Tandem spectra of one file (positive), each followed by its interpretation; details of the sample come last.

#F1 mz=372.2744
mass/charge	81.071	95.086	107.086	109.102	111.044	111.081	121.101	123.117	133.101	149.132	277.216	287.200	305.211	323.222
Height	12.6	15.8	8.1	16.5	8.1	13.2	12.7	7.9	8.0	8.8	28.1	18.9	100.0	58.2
label	C6H9+	C7H11+	C8H11+	C8H13+	C6H7O2+	C7H11O+	C9H13+	C9H15+	C10H13+	C11H17+	C18H29O2+ loss of C2H9NO3	-	C19H29O3+ loss of CH9NO2	C19H31O4+ loss of CH7NO
Interpretation: C20H38NO5+; most likely C20H34O5 as [M+NH4]+. No structure assigned. Confidence 0.96. It comes off at 10.3 min.

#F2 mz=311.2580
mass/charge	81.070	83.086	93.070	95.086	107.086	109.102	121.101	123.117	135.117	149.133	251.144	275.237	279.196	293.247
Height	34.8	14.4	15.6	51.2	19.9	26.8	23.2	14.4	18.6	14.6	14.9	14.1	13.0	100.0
label	C6H9+	C6H11+	C7H9+	C7H11+	C8H11+	C8H13+	C9H13+	C9H15+	C10H15+	C11H17+	-	-	-	C19H33O2+ loss of H2O
Interpretation: Level 3: related to FA 20:2, with +O -CH2 (+1.9793 Da). Ion C19H35O3+, neutral C19H34O3. The scaffold is a hypothesis. It comes off at 10.6 min.

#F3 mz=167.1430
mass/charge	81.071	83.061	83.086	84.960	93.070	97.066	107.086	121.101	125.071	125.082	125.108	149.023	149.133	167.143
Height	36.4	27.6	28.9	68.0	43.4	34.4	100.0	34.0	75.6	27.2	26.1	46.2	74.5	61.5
label	C6H9+ loss of C5H10O	-	C6H11+ loss of C5H8O	-	C7H9+ loss of C4H10O	C6H9O+ loss of C5H10	C8H11+ loss of C3H8O	C9H13+ loss of C2H6O	-	-	-	-	C11H17+ loss of H2O	precursor
Interpretation: Ion formula C11H19O+; adduct and structure open. Confidence 0.99. It comes off at 10.4 min.
Possible structures for C11H18O [M+H]+ (probability): 3-methyl-6-prop-1-en-2-ylcycloheptan-1-one, C=C(C)C1CCC(C)CC(=O)C1, p=13%; Cyclohexanone, 2-isopropenyl-2,5-dimethyl-, C=C(C)C1(C)CCC(C)CC1=O, p=6%; 2,6-dimethyl-8-methylidene-3-oxabicyclo[3.3.1]nonane, C=C1CC(C)C2COC(C)C1C2, p=5%; 2,6,6-Trimethyl-1-cyclohexene-1-acetaldehyde, CC1=C(CC=O)C(C)(C)CCC1, p=5%; something else, p=71%

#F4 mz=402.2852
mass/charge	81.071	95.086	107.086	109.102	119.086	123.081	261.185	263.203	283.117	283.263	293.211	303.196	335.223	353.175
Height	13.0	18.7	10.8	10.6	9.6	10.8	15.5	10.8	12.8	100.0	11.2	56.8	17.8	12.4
label	C6H9+	C7H11+	C8H11+	C8H13+	C9H11+	C8H11O+	-	-	-	C18H35O2+	C18H29O3+	C19H27O3+ loss of C2H13NO3	C20H31O4+ loss of CH9NO2	-
Interpretation: C21H40NO6+; most likely C21H36O6 as [M+NH4]+. No structure assigned. Confidence 0.93. It comes off at 10.5 min.

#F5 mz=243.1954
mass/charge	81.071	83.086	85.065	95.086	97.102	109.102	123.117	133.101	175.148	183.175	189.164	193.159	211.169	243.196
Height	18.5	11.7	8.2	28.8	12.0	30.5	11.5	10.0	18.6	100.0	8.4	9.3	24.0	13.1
label	C6H9+	C6H11+	C5H9O+	C7H11+	C7H13+	C8H13+	C9H15+	C10H13+	C13H19+ loss of CH8O3	C12H23O+ loss of C2H4O2	C14H21+ loss of 3 H2O	C13H21O+ loss of CH6O2	C13H23O2+ loss of CH4O	precursor
Interpretation: Ion formula C14H27O3+; adduct and structure open. Confidence 1.00. It comes off at 10.5 min.

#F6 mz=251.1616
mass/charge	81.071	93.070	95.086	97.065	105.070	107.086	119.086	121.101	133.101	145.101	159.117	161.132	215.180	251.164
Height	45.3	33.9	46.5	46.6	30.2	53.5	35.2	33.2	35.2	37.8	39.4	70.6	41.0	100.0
label	C6H9+	C7H9+	C7H11+	C6H9O+	C8H9+	C8H11+	C9H11+	C9H13+	C10H13+	C11H13+	C12H15+ loss of CH9NaO3	C12H17+ loss of CH7NaO3	-	precursor
Interpretation: C13H24NaO3+; most likely C13H24O3 as [M+Na]+. No structure assigned. This ion alone may not settle the call. Confidence 0.92. It comes off at 9.9 min.

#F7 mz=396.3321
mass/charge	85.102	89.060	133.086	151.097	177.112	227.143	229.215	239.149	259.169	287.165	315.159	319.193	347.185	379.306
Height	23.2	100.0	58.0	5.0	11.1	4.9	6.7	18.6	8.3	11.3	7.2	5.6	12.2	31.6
label	C6H13+	C4H9O2+	C6H13O3+	C6H15O4+	C8H17O4+	-	-	C10H23O6+	-	-	-	-	-	C20H43O6+ loss of NH3
Interpretation: C20H46NO6+; most likely C20H42O6 as [M+NH4]+. No structure assigned. Confidence 0.91. It comes off at 10.3 min.
Possible structures for C20H42O6 [M+NH4]+ (probability): 2-[2-[2-[2-(2-decoxyethoxy)ethoxy]ethoxy]ethoxy]ethanol, CCCCCCCCCCOCCOCCOCCOCCOCCO, p=45%; CCCCCCC(C)CCOCCOCCOCCOCCOCCO, p=7%; CCC(C)CCCCCCOCCOCCOCCOCCOCCO, p=6%; CC(C)CCCC(C)CCOCCOCCOCCOCCOCCO, p=5%; CC(C)CCCCCCCOCCOCCOCCOCCOCCO, p=3%; something else, p=34%

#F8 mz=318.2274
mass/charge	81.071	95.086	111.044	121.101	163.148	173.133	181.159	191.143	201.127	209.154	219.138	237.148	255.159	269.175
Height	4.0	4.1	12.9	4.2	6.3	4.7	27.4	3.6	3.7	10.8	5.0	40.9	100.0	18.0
label	-	C7H11+	C6H7O2+	C9H13+	C12H19+	C13H17+	C12H21O+	-	-	C13H21O2+	C14H19O2+ loss of C2H13NO3	C14H21O3+ loss of C2H11NO2	C14H23O4+ loss of C2H9NO	C15H25O4+ loss of CH7NO
Interpretation: C16H32NO5+; most likely C16H28O5 as [M+NH4]+. No structure assigned. Confidence 0.98. It comes off at 10.0 min.

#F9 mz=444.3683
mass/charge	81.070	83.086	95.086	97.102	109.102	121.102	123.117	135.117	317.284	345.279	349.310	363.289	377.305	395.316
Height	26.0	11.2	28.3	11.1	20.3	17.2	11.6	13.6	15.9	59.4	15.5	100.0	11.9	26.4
label	C6H9+	C6H11+	C7H11+	C7H13+	C8H13+	C9H13+	C9H15+	C10H15+	C22H37O+	C23H37O2+ loss of C2H13NO3	-	C23H39O3+ loss of C2H11NO2	C24H41O3+ loss of CH9NO2	C24H43O4+ loss of CH7NO
Interpretation: Ion formula C25H50NO5+; adduct and structure open. Class: Fatty Acyls. Confidence 1.00. It comes off at 11.3 min.

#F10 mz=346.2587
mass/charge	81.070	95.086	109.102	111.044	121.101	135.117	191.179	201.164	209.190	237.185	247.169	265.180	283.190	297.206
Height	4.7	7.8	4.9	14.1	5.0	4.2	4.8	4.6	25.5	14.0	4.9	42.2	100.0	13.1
label	C6H9+	C7H11+	C8H13+	C6H7O2+	C9H13+	C10H15+	-	C15H21+	C14H25O+	C15H25O2+	C16H23O2+ loss of C2H13NO3	C16H25O3+ loss of C2H11NO2	C16H27O4+ loss of C2H9NO	C17H29O4+ loss of CH7NO
Interpretation: C18H36NO5+; most likely C18H32O5 as [M+NH4]+. No structure assigned. Confidence 0.99. It comes off at 10.5 min.

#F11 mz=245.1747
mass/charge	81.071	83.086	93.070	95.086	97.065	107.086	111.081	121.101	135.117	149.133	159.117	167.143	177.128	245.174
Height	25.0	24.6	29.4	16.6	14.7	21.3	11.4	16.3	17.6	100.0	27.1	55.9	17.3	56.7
label	C6H9+	C6H11+	C7H9+	C7H11+	C6H9O+	C8H11+	C7H11O+	C9H13+	C10H15+	C11H17+ loss of C2H8O4	C12H15+ loss of CH10O4	C11H19O+ loss of C2H6O3	C12H17O+ loss of CH8O3	precursor
Interpretation: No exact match. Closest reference: 1,4-dioxacyclohexadecane-5,16-dione, O=C1CCCCCCCCCCC(=O)OCCO1 ([M+H]+ 257.1747), shifted by -12.0000 (-C). That gives C13H24O4 ([M+H]+). The formula is firmer than the structure. It comes off at 10.4 min.

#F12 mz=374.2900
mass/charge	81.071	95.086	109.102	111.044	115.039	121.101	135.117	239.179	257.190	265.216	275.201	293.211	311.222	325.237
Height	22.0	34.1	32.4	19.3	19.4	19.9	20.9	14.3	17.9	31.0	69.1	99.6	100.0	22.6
label	C6H9+	C7H11+	C8H13+	C6H7O2+	C5H7O3+	C9H13+	C10H15+	-	-	C17H29O2+	C18H27O2+ loss of C2H13NO3	C18H29O3+ loss of C2H11NO2	C18H31O4+ loss of C2H9NO	C19H33O4+ loss of CH7NO
Interpretation: C20H40NO5+; most likely C20H36O5 as [M+NH4]+. No structure assigned. Confidence 0.96. It comes off at 10.8 min.

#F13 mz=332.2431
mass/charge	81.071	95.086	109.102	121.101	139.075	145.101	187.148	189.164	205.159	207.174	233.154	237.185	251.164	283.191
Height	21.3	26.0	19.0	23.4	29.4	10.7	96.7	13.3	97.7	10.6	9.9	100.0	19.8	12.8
label	C6H9+	C7H11+	C8H13+	C9H13+	C8H11O2+	C11H13+	C14H19+	C14H21+	C14H21O+	C14H23O+	C15H21O2+ loss of C2H13NO3	C15H25O2+ loss of C2H9NO3	C15H23O3+ loss of C2H11NO2	C16H27O4+ loss of CH7NO
Interpretation: Ion formula C17H34NO5+; adduct and structure open. Confidence 1.00. It comes off at 10.0 min.

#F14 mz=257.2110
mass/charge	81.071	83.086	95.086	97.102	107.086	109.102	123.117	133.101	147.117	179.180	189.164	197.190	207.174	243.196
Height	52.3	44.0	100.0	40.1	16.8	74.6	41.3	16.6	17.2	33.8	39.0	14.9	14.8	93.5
label	C6H9+	C6H11+	C7H11+	C7H13+	C8H11+	C8H13+	C9H15+	C10H13+	-	C13H23+ loss of C2H6O3	C14H21+ loss of CH8O3	C13H25O+ loss of C2H4O2	C14H23O+ loss of CH6O2	C14H27O3+ loss of CH2
Interpretation: Ion formula C15H29O3+; adduct and structure open. Confidence 1.00. It comes off at 10.5 min.

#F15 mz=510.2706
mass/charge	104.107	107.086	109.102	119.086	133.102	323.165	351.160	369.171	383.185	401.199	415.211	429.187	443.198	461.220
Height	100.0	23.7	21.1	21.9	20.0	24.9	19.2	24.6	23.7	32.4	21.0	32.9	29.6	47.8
label	-	C8H11+	C8H13+	C9H11+	C10H13+	-	-	-	-	-	-	-	-	C25H33O8+ loss of CH7NO
Interpretation: Ion formula C26H40NO9+; adduct and structure open. Confidence 0.99. It comes off at 9.9 min.

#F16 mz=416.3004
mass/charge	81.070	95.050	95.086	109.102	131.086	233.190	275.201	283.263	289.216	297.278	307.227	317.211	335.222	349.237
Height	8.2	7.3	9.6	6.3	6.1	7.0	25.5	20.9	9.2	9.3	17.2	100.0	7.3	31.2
label	C6H9+	C6H7O+	C7H11+	C8H13+	C10H11+	-	-	C18H35O2+	C19H29O2+	-	C19H31O3+	C20H29O3+ loss of C2H13NO3	C20H31O4+ loss of C2H11NO2	-
Interpretation: C22H42NO6+; most likely C22H38O6 as [M+NH4]+. No structure assigned. Confidence 0.96. It comes off at 10.6 min.

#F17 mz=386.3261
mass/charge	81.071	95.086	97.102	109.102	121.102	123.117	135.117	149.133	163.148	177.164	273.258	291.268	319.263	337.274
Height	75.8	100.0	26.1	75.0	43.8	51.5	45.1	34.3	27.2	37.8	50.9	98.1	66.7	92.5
label	C6H9+	C7H11+	C7H13+	C8H13+	C9H13+	C9H15+	C10H15+	C11H17+	C12H19+	C13H21+	C20H33+	C20H35O+ loss of C2H9NO3	C21H35O2+ loss of CH9NO2	C21H37O3+ loss of CH7NO
Interpretation: Ion formula C22H44NO4+; adduct and structure open. Class: Fatty Acyls. Confidence 1.00. It comes off at 10.9 min.

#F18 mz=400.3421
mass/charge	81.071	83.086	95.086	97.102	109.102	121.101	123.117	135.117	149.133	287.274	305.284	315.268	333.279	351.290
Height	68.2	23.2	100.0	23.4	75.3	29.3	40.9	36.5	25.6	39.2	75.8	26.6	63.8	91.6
label	C6H9+	C6H11+	C7H11+	C7H13+	C8H13+	C9H13+	C9H15+	C10H15+	C11H17+	C21H35+	C21H37O+ loss of C2H9NO3	C22H35O+ loss of CH11NO3	C22H37O2+ loss of CH9NO2	C22H39O3+ loss of CH7NO
Interpretation: C23H46NO4+; most likely C23H42O4 as [M+NH4]+. No structure assigned. Confidence 0.99. It comes off at 11.0 min.

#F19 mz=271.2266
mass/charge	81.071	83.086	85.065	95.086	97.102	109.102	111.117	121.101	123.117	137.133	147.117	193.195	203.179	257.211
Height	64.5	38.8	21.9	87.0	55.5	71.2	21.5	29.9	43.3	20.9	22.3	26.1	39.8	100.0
label	C6H9+	C6H11+	C5H9O+	C7H11+	C7H13+	C8H13+	C8H15+	C9H13+	C9H15+	C10H17+	C11H15+	C14H25+ loss of C2H6O3	C15H23+ loss of CH8O3	C15H29O3+ loss of CH2
Interpretation: C16H31O3+; most likely C16H30O3 as [M+H]+. No structure assigned. Class: Fatty Acyls. Confidence 0.95. It comes off at 10.7 min.

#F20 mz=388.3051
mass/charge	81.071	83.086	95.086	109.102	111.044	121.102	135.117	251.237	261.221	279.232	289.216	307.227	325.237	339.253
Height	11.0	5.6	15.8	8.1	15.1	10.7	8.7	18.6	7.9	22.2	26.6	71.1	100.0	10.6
label	C6H9+	C6H11+	C7H11+	C8H13+	C6H7O2+	C9H13+	C10H15+	C17H31O+	C18H29O+	C18H31O2+	C19H29O2+ loss of C2H13NO3	C19H31O3+ loss of C2H11NO2	C19H33O4+ loss of C2H9NO	-
Interpretation: C21H42NO5+; most likely C21H38O5 as [M+NH4]+. No structure assigned. Confidence 0.98. It comes off at 11.0 min.

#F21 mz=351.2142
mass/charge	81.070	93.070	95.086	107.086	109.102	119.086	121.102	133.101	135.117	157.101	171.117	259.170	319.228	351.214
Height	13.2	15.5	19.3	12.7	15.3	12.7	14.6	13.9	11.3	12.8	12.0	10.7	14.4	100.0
label	C6H9+	C7H9+	C7H11+	C8H11+	C8H13+	C9H11+	C9H13+	C10H13+	C10H15+	C12H13+	C13H15+	C17H23O2+ loss of CH9NaO3	-	precursor
Interpretation: Ion formula C18H32NaO5+; adduct and structure open. This ion alone may not settle the call. Confidence 0.97. It comes off at 10.5 min.

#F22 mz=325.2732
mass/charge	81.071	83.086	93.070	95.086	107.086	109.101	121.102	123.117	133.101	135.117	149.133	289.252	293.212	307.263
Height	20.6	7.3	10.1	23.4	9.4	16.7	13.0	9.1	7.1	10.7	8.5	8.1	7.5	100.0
label	C6H9+	C6H11+	C7H9+	C7H11+	C8H11+	C8H13+	C9H13+	C9H15+	C10H13+	C10H15+	C11H17+	-	-	C20H35O2+ loss of H2O
Interpretation: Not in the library, but it fragments like FA 18:2;O offset by +28.0313 = +C2H4. Formula C20H36O3, [M+H]+. Probably C2H4 more (chain two carbons longer, or two methyls); the site is not known. The link is tentative. It comes off at 10.8 min.

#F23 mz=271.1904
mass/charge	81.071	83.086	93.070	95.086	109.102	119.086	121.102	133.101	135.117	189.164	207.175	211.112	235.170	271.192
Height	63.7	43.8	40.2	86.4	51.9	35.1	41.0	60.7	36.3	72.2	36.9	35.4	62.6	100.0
label	C6H9+	C6H11+	C7H9+	C7H11+	C8H13+	C9H11+	C9H13+	C10H13+	C10H15+	C14H21+ loss of CH6O4	C14H23O+ loss of CH2O2 + H2O	-	C15H23O2+ loss of 2 H2O	precursor
Interpretation: Ion formula C15H27O4+; adduct and structure open. Confidence 1.00. It comes off at 10.2 min.

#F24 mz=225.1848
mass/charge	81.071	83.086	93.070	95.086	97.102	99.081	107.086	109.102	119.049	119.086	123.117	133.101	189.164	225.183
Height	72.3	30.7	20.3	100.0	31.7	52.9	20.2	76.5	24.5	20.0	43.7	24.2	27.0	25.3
label	C6H9+	C6H11+	C7H9+	C7H11+	C7H13+	C6H11O+	C8H11+	C8H13+	-	C9H11+	C9H15+	-	C14H21+ loss of 2 H2O	precursor
Interpretation: Ion formula C14H25O2+; adduct and structure open. Confidence 0.99. It comes off at 10.5 min.

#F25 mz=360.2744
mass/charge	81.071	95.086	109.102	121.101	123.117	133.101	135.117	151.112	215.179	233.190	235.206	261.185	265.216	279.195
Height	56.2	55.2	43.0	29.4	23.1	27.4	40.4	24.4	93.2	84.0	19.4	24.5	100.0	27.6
label	C6H9+	C7H11+	C8H13+	C9H13+	C9H15+	C10H13+	C10H15+	C10H15O+	C16H23+	C16H25O+	C16H27O+	C17H25O2+ loss of C2H13NO3	C17H29O2+ loss of C2H9NO3	C17H27O3+ loss of C2H11NO2
Interpretation: Ion formula C19H38NO5+; adduct and structure open. Confidence 0.99. It comes off at 10.5 min.

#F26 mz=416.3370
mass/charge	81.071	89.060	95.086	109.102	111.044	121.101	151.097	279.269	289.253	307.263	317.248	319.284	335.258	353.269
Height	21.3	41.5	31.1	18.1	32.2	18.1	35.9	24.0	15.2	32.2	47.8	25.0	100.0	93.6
label	C6H9+	-	C7H11+	C8H13+	C6H7O2+	C9H13+	C6H15O4+	C19H35O+	C20H33O+	C20H35O2+	C21H33O2+ loss of C2H13NO3	C18H39O4+ loss of C5H7NO	C21H35O3+ loss of C2H11NO2	C21H37O4+ loss of C2H9NO
Interpretation: C23H46NO5+; most likely C23H42O5 as [M+NH4]+. No structure assigned. Confidence 0.97. It comes off at 11.2 min.

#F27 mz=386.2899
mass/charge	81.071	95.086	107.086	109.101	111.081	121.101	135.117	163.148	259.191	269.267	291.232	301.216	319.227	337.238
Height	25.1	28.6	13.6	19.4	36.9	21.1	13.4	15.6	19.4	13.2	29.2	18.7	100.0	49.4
label	C6H9+	C7H11+	C8H11+	C8H13+	C7H11O+	C9H13+	C10H15+	C12H19+	C14H27O4+	-	C19H31O2+ loss of C2H9NO3	C20H29O2+ loss of CH11NO3	C20H31O3+ loss of CH9NO2	C20H33O4+ loss of CH7NO
Interpretation: C21H40NO5+; most likely C21H36O5 as [M+NH4]+. No structure assigned. Confidence 0.95. It comes off at 10.5 min.

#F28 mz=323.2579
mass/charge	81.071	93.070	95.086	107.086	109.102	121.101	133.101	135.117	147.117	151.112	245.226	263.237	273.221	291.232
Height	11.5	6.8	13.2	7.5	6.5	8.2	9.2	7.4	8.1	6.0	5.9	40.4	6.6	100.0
label	C6H9+	C7H9+	C7H11+	C8H11+	C8H13+	C9H13+	C10H13+	C10H15+	C11H15+	C10H15O+	-	C18H31O+ loss of C2H4O2	C19H29O+ loss of CH6O2	C19H31O2+ loss of CH4O
Interpretation: Ion formula C20H35O3+; adduct and structure open. Confidence 1.00. It comes off at 11.0 min.

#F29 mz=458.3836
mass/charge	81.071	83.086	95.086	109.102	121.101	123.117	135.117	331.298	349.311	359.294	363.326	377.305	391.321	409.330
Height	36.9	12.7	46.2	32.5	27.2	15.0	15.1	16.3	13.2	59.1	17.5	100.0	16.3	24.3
label	C6H9+	C6H11+	C7H11+	C8H13+	C9H13+	C9H15+	C10H15+	-	C23H41O2+	C24H39O2+ loss of C2H13NO3	C24H43O2+ loss of C2H9NO3	C24H41O3+ loss of C2H11NO2	C25H43O3+ loss of CH9NO2	-
Interpretation: C26H52NO5+; most likely C26H48O5 as [M+NH4]+. No structure assigned. Confidence 0.99. It comes off at 11.4 min.

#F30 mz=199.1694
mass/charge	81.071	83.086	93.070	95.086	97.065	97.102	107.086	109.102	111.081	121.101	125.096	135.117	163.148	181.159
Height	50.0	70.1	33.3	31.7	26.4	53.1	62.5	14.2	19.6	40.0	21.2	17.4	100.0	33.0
label	C6H9+	C6H11+	C7H9+	C7H11+	C6H9O+	C7H13+	C8H11+ loss of C4H12O2	C8H13+ loss of C4H10O2	C7H11O+ loss of C5H12O	C9H13+ loss of C3H10O2	C8H13O+ loss of C4H10O	C10H15+ loss of C2H8O2	C12H19+ loss of 2 H2O	C12H21O+ loss of H2O
Interpretation: 5-Dodecanolide, CCCCCCCC1CCCC(=O)O1 or a close isomer (C12H22O2, [M+H]+). Class: Lactones. Confidence 0.95. It comes off at 10.2 min.
Possible structures for C12H22O2 [M+H]+ (probability): 5-Dodecanolide, CCCCCCCC1CCCC(=O)O1, p=35%; gamma-Dodecalactone, CCCCCCCCC1CCC(=O)O1, p=5%; 7-Hexyloxepan-2-one, CCCCCCC1CCCCC(=O)O1, p=5%; something else, p=55%

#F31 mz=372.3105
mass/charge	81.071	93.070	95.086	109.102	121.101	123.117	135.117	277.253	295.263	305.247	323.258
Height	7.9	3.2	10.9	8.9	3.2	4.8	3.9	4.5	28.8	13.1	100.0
label	C6H9+	-	C7H11+	C8H13+	-	C9H15+	-	C19H33O+ loss of C2H9NO3	C19H35O2+ loss of C2H7NO2	-	C20H35O3+ loss of CH7NO
Interpretation: C21H42NO4+; most likely C21H38O4 as [M+NH4]+. No structure assigned. Confidence 0.99. It comes off at 10.9 min.

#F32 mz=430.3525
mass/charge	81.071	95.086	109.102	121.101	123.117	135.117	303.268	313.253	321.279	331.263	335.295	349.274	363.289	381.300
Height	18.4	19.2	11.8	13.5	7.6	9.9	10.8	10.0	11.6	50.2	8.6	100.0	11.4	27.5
label	C6H9+	C7H11+	C8H13+	C9H13+	C9H15+	C10H15+	C21H35O+	C22H33O+	C21H37O2+	C22H35O2+ loss of C2H13NO3	C22H39O2+ loss of C2H9NO3	C22H37O3+ loss of C2H11NO2	-	C23H41O4+ loss of CH7NO
Interpretation: Ion formula C24H48NO5+; adduct and structure open. Confidence 1.00. It comes off at 11.2 min.

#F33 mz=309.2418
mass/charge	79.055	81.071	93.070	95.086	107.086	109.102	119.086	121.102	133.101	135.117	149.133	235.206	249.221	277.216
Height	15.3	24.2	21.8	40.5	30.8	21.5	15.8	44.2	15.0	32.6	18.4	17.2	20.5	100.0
label	C6H7+	C6H9+	C7H9+	C7H11+	C8H11+	C8H13+	C9H11+	C9H13+	C10H13+	C10H15+	C11H17+	C16H27O+ loss of C3H6O2	-	C18H29O2+ loss of CH4O
Interpretation: Ion formula C19H33O3+; adduct and structure open. Confidence 1.00. It comes off at 11.0 min.

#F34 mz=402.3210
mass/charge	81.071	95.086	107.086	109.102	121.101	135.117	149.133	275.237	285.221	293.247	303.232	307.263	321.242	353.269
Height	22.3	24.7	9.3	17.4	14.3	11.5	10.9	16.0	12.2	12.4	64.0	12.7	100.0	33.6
label	C6H9+	C7H11+	C8H11+	C8H13+	C9H13+	C10H15+	C11H17+	C19H31O+	C20H29O+	C19H33O2+	C20H31O2+ loss of C2H13NO3	C20H35O2+ loss of C2H9NO3	C20H33O3+ loss of C2H11NO2	C21H37O4+ loss of CH7NO
Interpretation: Ion formula C22H44NO5+; adduct and structure open. Confidence 1.00. It comes off at 10.9 min.

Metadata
Source given for the study: environmental samples
MS platform: Q Exactive
Preparation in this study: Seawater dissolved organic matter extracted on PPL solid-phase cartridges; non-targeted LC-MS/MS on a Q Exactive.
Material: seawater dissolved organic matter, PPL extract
Extract: PPL solid-phase extraction
Setting: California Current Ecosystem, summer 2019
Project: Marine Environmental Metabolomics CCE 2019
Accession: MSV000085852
